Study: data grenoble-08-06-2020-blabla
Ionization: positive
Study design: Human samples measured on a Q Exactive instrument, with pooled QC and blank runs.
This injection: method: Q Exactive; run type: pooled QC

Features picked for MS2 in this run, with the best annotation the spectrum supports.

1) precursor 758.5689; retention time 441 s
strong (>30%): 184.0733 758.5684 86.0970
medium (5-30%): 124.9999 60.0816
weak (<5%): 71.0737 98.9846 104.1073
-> PC 34:2, C42H80NO8P, [M+H]+; phosphatidylcholine by its class-specific fragments.
Peaks: 60.0816: C3H10N+ | 86.0970: C5H12N+ | 124.9999: C2H6O4P+ | 184.0733: C5H15NO4P+ | 758.5684: C42H81NO8P+ (precursor)

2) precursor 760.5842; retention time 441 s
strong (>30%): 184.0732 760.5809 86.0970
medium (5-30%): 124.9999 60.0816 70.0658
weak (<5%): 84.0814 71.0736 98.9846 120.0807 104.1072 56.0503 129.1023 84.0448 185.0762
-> phosphatidylcholine; PC 34:1; C42H82NO8P; [M+H]+.
Peaks: 60.0816: C3H10N+ | 70.0658: C4H8N+ | 84.0814: C5H10N+ | 86.0970: C5H12N+ | 124.9999: C2H6O4P+ | 184.0732: C5H15NO4P+ | 760.5809: C42H83NO8P+ (precursor)

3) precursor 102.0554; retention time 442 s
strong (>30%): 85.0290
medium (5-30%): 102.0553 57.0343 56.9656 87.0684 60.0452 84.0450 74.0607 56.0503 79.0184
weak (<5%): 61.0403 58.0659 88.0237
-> Ion formula C4H8NO2+; adduct and structure open.
Peaks: 56.0503: C3H6N+ (CH2O2 lost) | 57.0343: C3H5O+ (CH3NO lost) | 60.0452: C2H6NO+ (C2H2O lost) | 74.0607: C3H8NO+ (CO lost) | 84.0450: C4H6NO+ (H2O lost) | 85.0290: C4H5O2+ (NH3 lost) | 102.0553: C4H8NO2+ (precursor)

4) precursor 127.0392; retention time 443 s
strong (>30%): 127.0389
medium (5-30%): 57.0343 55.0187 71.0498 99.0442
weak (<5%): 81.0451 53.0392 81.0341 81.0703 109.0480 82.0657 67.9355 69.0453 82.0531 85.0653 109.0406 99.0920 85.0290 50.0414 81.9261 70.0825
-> Ion formula C6H7O3+; adduct and structure open.
Peaks: 53.0392: C4H5+ (C2H2O3 lost) | 55.0187: C3H3O+ (C3H4O2 lost) | 57.0343: C3H5O+ (C3H2O2 lost) | 71.0498: C4H7O+ (C2O2 lost) | 81.0341: C5H5O+ (CH2O2 lost) | 85.0290: C4H5O2+ (C2H2O lost) | 99.0442: C5H7O2+ (CO lost) | 127.0389: C6H7O3+ (precursor)

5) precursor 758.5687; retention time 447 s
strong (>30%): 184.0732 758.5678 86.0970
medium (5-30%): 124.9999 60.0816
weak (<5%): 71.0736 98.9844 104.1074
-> [M+H]+ of PC 34:2, C42H80NO8P (rule-based lipid annotation).
Peaks: 60.0816: C3H10N+ | 86.0970: C5H12N+ | 124.9999: C2H6O4P+ | 184.0732: C5H15NO4P+ | 758.5678: C42H81NO8P+ (precursor)

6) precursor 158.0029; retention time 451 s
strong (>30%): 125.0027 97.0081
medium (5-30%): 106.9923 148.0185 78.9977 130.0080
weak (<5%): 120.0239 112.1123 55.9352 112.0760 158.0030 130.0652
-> No annotation.

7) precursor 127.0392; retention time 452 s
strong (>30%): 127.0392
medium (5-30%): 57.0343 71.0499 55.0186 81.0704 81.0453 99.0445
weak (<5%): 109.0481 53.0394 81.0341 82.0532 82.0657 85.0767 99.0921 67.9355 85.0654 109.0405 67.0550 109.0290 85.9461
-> Ion formula C6H7O3+; adduct and structure open.
Peaks: 53.0394: C4H5+ (C2H2O3 lost) | 55.0186: C3H3O+ (C3H4O2 lost) | 57.0343: C3H5O+ (C3H2O2 lost) | 71.0499: C4H7O+ (C2O2 lost) | 81.0341: C5H5O+ (CH2O2 lost) | 99.0445: C5H7O2+ (CO lost) | 109.0290: C6H5O2+ (H2O lost) | 127.0392: C6H7O3+ (precursor)

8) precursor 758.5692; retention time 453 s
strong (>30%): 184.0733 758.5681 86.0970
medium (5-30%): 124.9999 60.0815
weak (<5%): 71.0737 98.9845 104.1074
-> Lipid: PC 34:2 (C42H80NO8P, [M+H]+). Only the total of carbons and double bonds is known.
Peaks: 60.0815: C3H10N+ | 86.0970: C5H12N+ | 124.9999: C2H6O4P+ | 184.0733: C5H15NO4P+ | 758.5681: C42H81NO8P+ (precursor)

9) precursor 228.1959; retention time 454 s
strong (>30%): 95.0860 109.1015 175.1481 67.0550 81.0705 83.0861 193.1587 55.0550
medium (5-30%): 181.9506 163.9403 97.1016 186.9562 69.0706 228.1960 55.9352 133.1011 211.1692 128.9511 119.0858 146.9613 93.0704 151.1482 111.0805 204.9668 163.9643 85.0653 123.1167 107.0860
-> Ion formula C13H26NO2+; adduct and structure open.
Peaks: 55.0550: C4H7+ | 67.0550: C5H7+ | 69.0706: C5H9+ | 81.0705: C6H9+ | 83.0861: C6H11+ | 85.0653: C5H9O+ | 93.0704: C7H9+ | 95.0860: C7H11+ | 97.1016: C7H13+ | 107.0860: C8H11+ | 109.1015: C8H13+ | 111.0805: C7H11O+ | 119.0858: C9H11+ | 123.1167: C9H15+ | 133.1011: C10H13+ (C3H13NO2 lost) | 151.1482: C11H19+ (C2H7NO2 lost) | 175.1481: C13H19+ (2 H2O + NH3 lost) | 193.1587: C13H21O+ (H2O + NH3 lost) | 211.1692: C13H23O2+ (NH3 lost) | 228.1960: C13H26NO2+ (precursor)

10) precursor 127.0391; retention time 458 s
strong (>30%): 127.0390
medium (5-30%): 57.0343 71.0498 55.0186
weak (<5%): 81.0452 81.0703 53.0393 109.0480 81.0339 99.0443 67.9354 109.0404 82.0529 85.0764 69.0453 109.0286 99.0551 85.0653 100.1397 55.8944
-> Ion formula C6H7O3+; adduct and structure open.
Peaks: 53.0393: C4H5+ (C2H2O3 lost) | 55.0186: C3H3O+ (C3H4O2 lost) | 57.0343: C3H5O+ (C3H2O2 lost) | 71.0498: C4H7O+ (C2O2 lost) | 81.0339: C5H5O+ (CH2O2 lost) | 99.0443: C5H7O2+ (CO lost) | 109.0286: C6H5O2+ (H2O lost) | 127.0390: C6H7O3+ (precursor)

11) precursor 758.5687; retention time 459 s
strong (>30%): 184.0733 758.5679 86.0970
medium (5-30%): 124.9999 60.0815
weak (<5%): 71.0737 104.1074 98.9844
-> phosphatidylcholine; PC 34:2; C42H80NO8P; [M+H]+.
Peaks: 60.0815: C3H10N+ | 86.0970: C5H12N+ | 124.9999: C2H6O4P+ | 184.0733: C5H15NO4P+ | 758.5679: C42H81NO8P+ (precursor)

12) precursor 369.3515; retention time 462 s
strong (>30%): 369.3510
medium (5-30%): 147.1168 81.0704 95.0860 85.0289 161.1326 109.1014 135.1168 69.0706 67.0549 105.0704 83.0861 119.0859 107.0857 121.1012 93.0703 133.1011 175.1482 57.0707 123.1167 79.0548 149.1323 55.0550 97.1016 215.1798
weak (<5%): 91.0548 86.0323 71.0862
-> Ion formula C27H45+; adduct and structure open. Class: Steroids and steroid derivatives.
Peaks: 55.0550: C4H7+ | 57.0707: C4H9+ | 67.0549: C5H7+ | 69.0706: C5H9+ | 71.0862: C5H11+ | 79.0548: C6H7+ | 81.0704: C6H9+ | 83.0861: C6H11+ | 91.0548: C7H7+ | 93.0703: C7H9+ | 95.0860: C7H11+ | 97.1016: C7H13+ | 105.0704: C8H9+ | 107.0857: C8H11+ | 109.1014: C8H13+ | 119.0859: C9H11+ | 121.1012: C9H13+ | 123.1167: C9H15+ | 133.1011: C10H13+ | 135.1168: C10H15+ | 147.1168: C11H15+ | 149.1323: C11H17+ | 161.1326: C12H17+ | 175.1482: C13H19+ | 215.1798: C16H23+ | 369.3510: C27H45+ (precursor)
Possible structures (probability): Cholestan-3-One, CC(C)CCCC(C)C1CCC2C3CCC4CC(=O)CCC4(C)C3CCC12C as [M+H-H2O]+: 0.18 | 5-beta-cholestan-3-beta,6-beta-diol, CC(C)CCCC(C)C1CCC2C3CC(O)C4CC(O)CCC4(C)C3CCC12C as [M+H-2H2O]+: 0.07 | 5beta-cholestane-3alpha,7alpha-diol, CC(C)CCCC(C)C1CCC2C3C(O)CC4CC(O)CCC4(C)C3CCC12C as [M+H-2H2O]+: 0.06 | 5alpha-Hydroxycholesterol, CC(C)CCCC(C)C1CCC2C3CCC4(O)CC(O)CCC4(C)C3CCC12C as [M+H-2H2O]+: 0.06 | CC(C)CCCC(C)C1CCC2C3CCC4CC(O)CC(O)C4(C)C3CCC12C as [M+H-2H2O]+: 0.05 | not listed: 0.58

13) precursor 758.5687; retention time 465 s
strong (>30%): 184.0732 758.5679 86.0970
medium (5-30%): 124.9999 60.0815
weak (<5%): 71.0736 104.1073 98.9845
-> Level 3: PC 34:2 | C42H80NO8P | [M+H]+.
Peaks: 60.0815: C3H10N+ | 86.0970: C5H12N+ | 124.9999: C2H6O4P+ | 184.0732: C5H15NO4P+ | 758.5679: C42H81NO8P+ (precursor)

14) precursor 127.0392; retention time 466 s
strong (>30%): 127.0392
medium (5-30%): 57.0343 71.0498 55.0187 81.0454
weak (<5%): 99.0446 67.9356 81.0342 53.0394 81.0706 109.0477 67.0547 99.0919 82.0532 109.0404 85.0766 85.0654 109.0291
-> Ion formula C6H7O3+; adduct and structure open.
Peaks: 53.0394: C4H5+ (C2H2O3 lost) | 55.0187: C3H3O+ (C3H4O2 lost) | 57.0343: C3H5O+ (C3H2O2 lost) | 71.0498: C4H7O+ (C2O2 lost) | 81.0342: C5H5O+ (CH2O2 lost) | 99.0446: C5H7O2+ (CO lost) | 109.0291: C6H5O2+ (H2O lost) | 127.0392: C6H7O3+ (precursor)

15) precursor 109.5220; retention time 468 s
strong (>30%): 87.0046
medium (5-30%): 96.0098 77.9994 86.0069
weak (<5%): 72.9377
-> No annotation.

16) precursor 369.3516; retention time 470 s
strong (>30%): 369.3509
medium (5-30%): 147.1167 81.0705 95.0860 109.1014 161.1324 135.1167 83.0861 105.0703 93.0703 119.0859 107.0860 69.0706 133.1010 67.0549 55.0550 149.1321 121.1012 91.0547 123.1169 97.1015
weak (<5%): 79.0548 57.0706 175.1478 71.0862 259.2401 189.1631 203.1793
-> Ion formula C27H45+; adduct and structure open. Class: Steroids and steroid derivatives.
Peaks: 55.0550: C4H7+ | 57.0706: C4H9+ | 67.0549: C5H7+ | 69.0706: C5H9+ | 71.0862: C5H11+ | 79.0548: C6H7+ | 81.0705: C6H9+ | 83.0861: C6H11+ | 91.0547: C7H7+ | 93.0703: C7H9+ | 95.0860: C7H11+ | 97.1015: C7H13+ | 105.0703: C8H9+ | 107.0860: C8H11+ | 109.1014: C8H13+ | 119.0859: C9H11+ | 121.1012: C9H13+ | 123.1169: C9H15+ | 133.1010: C10H13+ | 135.1167: C10H15+ | 147.1167: C11H15+ | 149.1321: C11H17+ | 161.1324: C12H17+ | 175.1478: C13H19+ | 203.1793: C15H23+ | 369.3509: C27H45+ (precursor)
Possible structures (probability): Cholestan-3-One, CC(C)CCCC(C)C1CCC2C3CCC4CC(=O)CCC4(C)C3CCC12C as [M+H-H2O]+: 0.18 | 5-beta-cholestan-3-beta,6-beta-diol, CC(C)CCCC(C)C1CCC2C3CC(O)C4CC(O)CCC4(C)C3CCC12C as [M+H-2H2O]+: 0.07 | 5beta-cholestane-3alpha,7alpha-diol, CC(C)CCCC(C)C1CCC2C3C(O)CC4CC(O)CCC4(C)C3CCC12C as [M+H-2H2O]+: 0.06 | 5alpha-Hydroxycholesterol, CC(C)CCCC(C)C1CCC2C3CCC4(O)CC(O)CCC4(C)C3CCC12C as [M+H-2H2O]+: 0.06 | CC(C)CCCC(C)C1CCC2C3CCC4CC(O)CC(O)C4(C)C3CCC12C as [M+H-2H2O]+: 0.05 | not listed: 0.58

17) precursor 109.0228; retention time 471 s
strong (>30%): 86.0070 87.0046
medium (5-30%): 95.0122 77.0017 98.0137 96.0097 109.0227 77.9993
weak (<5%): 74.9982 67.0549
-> No annotation.

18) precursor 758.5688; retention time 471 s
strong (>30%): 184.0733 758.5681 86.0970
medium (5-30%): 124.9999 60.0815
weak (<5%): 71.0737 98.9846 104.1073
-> PC 34:2, C42H80NO8P, [M+H]+; phosphatidylcholine by its class-specific fragments.
Peaks: 60.0815: C3H10N+ | 86.0970: C5H12N+ | 124.9999: C2H6O4P+ | 184.0733: C5H15NO4P+ | 758.5681: C42H81NO8P+ (precursor)

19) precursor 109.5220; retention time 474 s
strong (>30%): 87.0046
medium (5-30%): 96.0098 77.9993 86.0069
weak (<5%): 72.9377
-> No annotation.

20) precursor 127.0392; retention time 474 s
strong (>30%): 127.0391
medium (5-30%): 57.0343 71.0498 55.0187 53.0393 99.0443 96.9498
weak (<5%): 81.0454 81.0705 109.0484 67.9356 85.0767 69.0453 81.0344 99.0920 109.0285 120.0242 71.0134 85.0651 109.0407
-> Ion formula C6H7O3+; adduct and structure open.
Peaks: 53.0393: C4H5+ (C2H2O3 lost) | 55.0187: C3H3O+ (C3H4O2 lost) | 57.0343: C3H5O+ (C3H2O2 lost) | 71.0134: C3H3O2+ (C3H4O lost) | 71.0498: C4H7O+ (C2O2 lost) | 81.0344: C5H5O+ (CH2O2 lost) | 99.0443: C5H7O2+ (CO lost) | 109.0285: C6H5O2+ (H2O lost) | 127.0391: C6H7O3+ (precursor)
